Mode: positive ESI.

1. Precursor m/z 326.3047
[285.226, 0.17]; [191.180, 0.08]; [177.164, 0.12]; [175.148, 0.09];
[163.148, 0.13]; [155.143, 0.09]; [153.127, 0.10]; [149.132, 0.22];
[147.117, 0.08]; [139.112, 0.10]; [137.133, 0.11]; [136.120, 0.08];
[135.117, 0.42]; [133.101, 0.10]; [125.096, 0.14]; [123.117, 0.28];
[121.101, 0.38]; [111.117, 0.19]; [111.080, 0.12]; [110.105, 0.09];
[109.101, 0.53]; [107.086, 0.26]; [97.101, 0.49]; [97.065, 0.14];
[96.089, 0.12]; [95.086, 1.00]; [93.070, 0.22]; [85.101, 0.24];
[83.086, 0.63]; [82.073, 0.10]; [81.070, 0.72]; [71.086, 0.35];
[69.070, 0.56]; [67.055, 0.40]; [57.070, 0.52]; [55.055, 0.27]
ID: Composition C20H40NO2+; not identified further. RT 7.3 min.
Fragment ions: 177.164 = C13H21+; 175.148 = C13H19+; 163.148 = C12H19+; 155.143 = C10H19O+; 153.127 = C10H17O+; 149.132 = C11H17+; 147.117 = C11H15+; 139.112 = C9H15O+; 137.133 = C10H17+; 135.117 = C10H15+; 133.101 = C10H13+; 125.096 = C8H13O+; 123.117 = C9H15+; 121.101 = C9H13+; 111.117 = C8H15+; 111.080 = C7H11O+; 109.101 = C8H13+; 107.086 = C8H11+; 97.101 = C7H13+; 97.065 = C6H9O+; 95.086 = C7H11+; 93.070 = C7H9+; 85.101 = C6H13+; 83.086 = C6H11+; 81.070 = C6H9+; 71.086 = C5H11+; 69.070 = C5H9+; 67.055 = C5H7+; 57.070 = C4H9+; 55.055 = C4H7+

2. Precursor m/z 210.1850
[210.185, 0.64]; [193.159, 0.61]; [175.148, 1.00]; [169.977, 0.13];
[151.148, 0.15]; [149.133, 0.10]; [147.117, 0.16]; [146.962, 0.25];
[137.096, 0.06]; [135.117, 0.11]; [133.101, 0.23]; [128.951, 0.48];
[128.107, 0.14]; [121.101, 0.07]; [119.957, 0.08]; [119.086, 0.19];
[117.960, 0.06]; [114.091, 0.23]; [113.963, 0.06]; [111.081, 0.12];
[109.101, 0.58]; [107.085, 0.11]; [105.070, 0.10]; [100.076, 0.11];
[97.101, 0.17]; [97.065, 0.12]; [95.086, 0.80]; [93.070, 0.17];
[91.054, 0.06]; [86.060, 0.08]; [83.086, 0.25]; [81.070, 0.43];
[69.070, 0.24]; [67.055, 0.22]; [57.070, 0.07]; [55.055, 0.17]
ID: Composition C13H24NO+; not identified further. RT 7.3 min.
Fragment ions: 210.185 = precursor; 193.159 = C13H21O+ loss of NH3; 175.148 = C13H19+ loss of H2O + NH3; 151.148 = C11H19+ loss of C2H5NO; 149.133 = C11H17+ loss of C2H7NO; 147.117 = C11H15+ loss of C2H9NO; 137.096 = C9H13O+ loss of C4H11N; 135.117 = C10H15+ loss of C3H9NO; 133.101 = C10H13+ loss of C3H11NO; 128.107 = C7H14NO+ loss of C6H10; 121.101 = C9H13+ loss of C4H11NO; 114.091 = C6H12NO+ loss of C7H12; 111.081 = C7H11O+ loss of C6H13N; 109.101 = C8H13+; 107.085 = C8H11+; 105.070 = C8H9+; 100.076 = C5H10NO+; 97.101 = C7H13+; 97.065 = C6H9O+; 95.086 = C7H11+; 93.070 = C7H9+; 91.054 = C7H7+; 86.060 = C4H8NO+; 83.086 = C6H11+; 81.070 = C6H9+; 69.070 = C5H9+; 67.055 = C5H7+; 57.070 = C4H9+; 55.055 = C4H7+

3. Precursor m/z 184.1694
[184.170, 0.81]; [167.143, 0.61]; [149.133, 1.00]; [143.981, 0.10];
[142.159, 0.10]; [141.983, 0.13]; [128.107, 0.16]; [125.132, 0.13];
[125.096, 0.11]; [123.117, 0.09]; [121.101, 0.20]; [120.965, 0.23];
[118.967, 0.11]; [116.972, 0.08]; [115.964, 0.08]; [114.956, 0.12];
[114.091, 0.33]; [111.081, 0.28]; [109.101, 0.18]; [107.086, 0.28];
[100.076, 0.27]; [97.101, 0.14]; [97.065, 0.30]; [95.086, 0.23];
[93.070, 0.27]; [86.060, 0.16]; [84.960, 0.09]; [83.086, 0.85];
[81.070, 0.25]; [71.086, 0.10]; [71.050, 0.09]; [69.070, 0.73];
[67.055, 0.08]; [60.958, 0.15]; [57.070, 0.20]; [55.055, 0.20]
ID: Composition C11H22NO+; not identified further. RT 7.3 min.
Fragment ions: 184.170 = precursor; 167.143 = C11H19O+ loss of NH3; 149.133 = C11H17+ loss of H2O + NH3; 142.159 = C9H20N+ loss of C2H2O; 128.107 = C7H14NO+ loss of C4H8; 125.132 = C9H17+ loss of C2H5NO; 125.096 = C8H13O+ loss of C3H9N; 123.117 = C9H15+ loss of C2H7NO; 121.101 = C9H13+ loss of C2H9NO; 114.091 = C6H12NO+ loss of C5H10; 111.081 = C7H11O+ loss of C4H11N; 109.101 = C8H13+ loss of C3H9NO; 107.086 = C8H11+ loss of C3H11NO; 100.076 = C5H10NO+ loss of C6H12; 97.101 = C7H13+ loss of C4H9NO; 97.065 = C6H9O+ loss of C5H13N; 95.086 = C7H11+ loss of C4H11NO; 93.070 = C7H9+ loss of C4H13NO; 86.060 = C4H8NO+ loss of C7H14; 83.086 = C6H11+; 81.070 = C6H9+; 71.086 = C5H11+; 71.050 = C4H7O+; 69.070 = C5H9+; 67.055 = C5H7+; 57.070 = C4H9+; 55.055 = C4H7+
Candidates for C11H23NO2 [M+H-H2O]+, with the chance of each: 3-hydroxyundecanamide, CCCCCCCCC(O)CC(N)=O, p=0.23; none of these, p=0.77

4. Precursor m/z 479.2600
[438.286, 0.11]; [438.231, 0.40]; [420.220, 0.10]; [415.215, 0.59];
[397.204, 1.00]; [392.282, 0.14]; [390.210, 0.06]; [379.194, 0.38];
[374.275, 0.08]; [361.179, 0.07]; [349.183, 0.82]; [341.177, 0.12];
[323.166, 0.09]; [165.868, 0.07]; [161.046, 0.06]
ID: No confident match or formula. RT 7.3 min.

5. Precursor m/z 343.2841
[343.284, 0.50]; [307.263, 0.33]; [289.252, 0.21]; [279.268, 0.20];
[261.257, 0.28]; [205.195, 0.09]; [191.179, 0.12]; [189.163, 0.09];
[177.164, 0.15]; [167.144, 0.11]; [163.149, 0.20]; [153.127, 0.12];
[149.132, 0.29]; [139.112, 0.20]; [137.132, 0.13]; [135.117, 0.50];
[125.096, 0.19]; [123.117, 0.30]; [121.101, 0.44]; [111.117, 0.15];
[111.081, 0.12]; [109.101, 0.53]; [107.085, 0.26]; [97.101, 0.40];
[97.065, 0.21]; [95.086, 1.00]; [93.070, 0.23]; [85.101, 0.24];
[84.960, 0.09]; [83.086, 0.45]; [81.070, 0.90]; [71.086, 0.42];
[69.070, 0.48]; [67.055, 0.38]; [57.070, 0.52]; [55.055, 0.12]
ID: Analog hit: 16-hydroxypalmitic acid | O=C(O)CCCCCCCCCCCCCCCO | [M+H]+ | delta +70.0419 | +C4H6O. 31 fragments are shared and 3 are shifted. Ion C20H39O4+, neutral C20H38O4. The link is tentative. RT 7.3 min.
Fragment ions: 343.284 = precursor; 307.263 = C20H35O2+ loss of 2 H2O; 289.252 = C20H33O+ loss of 3 H2O; 177.164 = C13H21+; 167.144 = C11H19O+; 163.149 = C12H19+; 153.127 = C10H17O+; 149.132 = C11H17+; 139.112 = C9H15O+; 137.132 = C10H17+; 135.117 = C10H15+; 125.096 = C8H13O+; 123.117 = C9H15+; 121.101 = C9H13+; 111.117 = C8H15+; 111.081 = C7H11O+; 109.101 = C8H13+; 107.085 = C8H11+; 97.101 = C7H13+; 97.065 = C6H9O+; 95.086 = C7H11+; 93.070 = C7H9+; 85.101 = C6H13+; 83.086 = C6H11+; 81.070 = C6H9+; 71.086 = C5H11+; 69.070 = C5H9+; 67.055 = C5H7+; 57.070 = C4H9+; 55.055 = C4H7+

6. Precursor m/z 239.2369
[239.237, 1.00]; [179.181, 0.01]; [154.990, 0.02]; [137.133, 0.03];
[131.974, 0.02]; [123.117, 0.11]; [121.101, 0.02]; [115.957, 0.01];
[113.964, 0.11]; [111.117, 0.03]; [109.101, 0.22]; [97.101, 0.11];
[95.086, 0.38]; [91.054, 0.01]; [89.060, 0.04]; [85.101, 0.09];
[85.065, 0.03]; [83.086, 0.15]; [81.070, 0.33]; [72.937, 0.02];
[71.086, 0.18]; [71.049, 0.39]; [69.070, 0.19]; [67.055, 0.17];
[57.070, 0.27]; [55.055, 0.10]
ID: Composition C16H31O+; not identified further. Class: Fatty Acyls. RT 7.2 min.
Fragment ions: 239.237 = precursor; 137.133 = C10H17+; 123.117 = C9H15+; 121.101 = C9H13+; 111.117 = C8H15+; 109.101 = C8H13+; 97.101 = C7H13+; 95.086 = C7H11+; 85.101 = C6H13+; 85.065 = C5H9O+; 83.086 = C6H11+; 81.070 = C6H9+; 71.086 = C5H11+; 71.049 = C4H7O+; 69.070 = C5H9+; 67.055 = C5H7+; 57.070 = C4H9+; 55.055 = C4H7+

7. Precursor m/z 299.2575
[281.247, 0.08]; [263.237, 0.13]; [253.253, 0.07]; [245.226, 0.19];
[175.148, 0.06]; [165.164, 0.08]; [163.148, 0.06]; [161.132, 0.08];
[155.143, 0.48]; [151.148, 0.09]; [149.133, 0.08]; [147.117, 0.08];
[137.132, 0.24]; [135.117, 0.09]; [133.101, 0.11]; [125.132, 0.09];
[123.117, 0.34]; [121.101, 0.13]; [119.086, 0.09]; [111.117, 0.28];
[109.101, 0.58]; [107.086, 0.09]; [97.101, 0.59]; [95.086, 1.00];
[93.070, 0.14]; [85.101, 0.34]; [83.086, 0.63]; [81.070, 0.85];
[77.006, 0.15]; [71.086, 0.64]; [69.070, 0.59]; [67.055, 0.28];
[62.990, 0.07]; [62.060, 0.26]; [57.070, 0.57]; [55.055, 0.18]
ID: Composition C18H35O3+; not identified further. Class: Fatty Acyls. RT 7.3 min.
Fragment ions: 281.247 = C18H33O2+ loss of H2O; 263.237 = C18H31O+ loss of 2 H2O; 253.253 = C17H33O+ loss of CH2O2; 245.226 = C18H29+ loss of 3 H2O; 165.164 = C12H21+; 163.148 = C12H19+; 161.132 = C12H17+; 155.143 = C10H19O+; 151.148 = C11H19+; 149.133 = C11H17+; 147.117 = C11H15+; 137.132 = C10H17+; 135.117 = C10H15+; 133.101 = C10H13+; 125.132 = C9H17+; 123.117 = C9H15+; 121.101 = C9H13+; 119.086 = C9H11+; 111.117 = C8H15+; 109.101 = C8H13+; 107.086 = C8H11+; 97.101 = C7H13+; 95.086 = C7H11+; 93.070 = C7H9+; 85.101 = C6H13+; 83.086 = C6H11+; 81.070 = C6H9+; 71.086 = C5H11+; 69.070 = C5H9+; 67.055 = C5H7+; 57.070 = C4H9+; 55.055 = C4H7+

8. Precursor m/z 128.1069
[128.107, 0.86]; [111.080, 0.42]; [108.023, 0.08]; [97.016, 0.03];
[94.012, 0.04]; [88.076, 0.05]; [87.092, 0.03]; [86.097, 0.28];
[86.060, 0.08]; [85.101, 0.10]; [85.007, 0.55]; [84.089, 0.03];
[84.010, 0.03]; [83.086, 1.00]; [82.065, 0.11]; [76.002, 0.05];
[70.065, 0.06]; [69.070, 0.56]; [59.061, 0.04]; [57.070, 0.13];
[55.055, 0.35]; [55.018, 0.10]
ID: Composition C7H14NO+; not identified further. RT 7.3 min.
Fragment ions: 128.107 = precursor; 111.080 = C7H11O+ loss of NH3; 88.076 = C4H10NO+ loss of C3H4; 86.097 = C5H12N+ loss of C2H2O; 86.060 = C4H8NO+ loss of C3H6; 85.101 = C6H13+ loss of HNCO; 83.086 = C6H11+ loss of CH3NO; 82.065 = C5H8N+ loss of C2H6O; 70.065 = C4H8N+ loss of C3H6O; 69.070 = C5H9+ loss of C2H5NO; 57.070 = C4H9+ loss of C3H5NO; 55.055 = C4H7+ loss of C3H7NO; 55.018 = C3H3O+ loss of C4H11N

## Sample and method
Source: Mus musculus
Acquired on: Q Exactive
Treatment: sleep deprivation
Method: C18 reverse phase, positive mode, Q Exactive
Material: serum
Extract: methanol-water (4:1)
Strain: C57BL/6N
Title: ONR Primary - plasma
Tags: sleep, GNPS, plasma, metabolomics
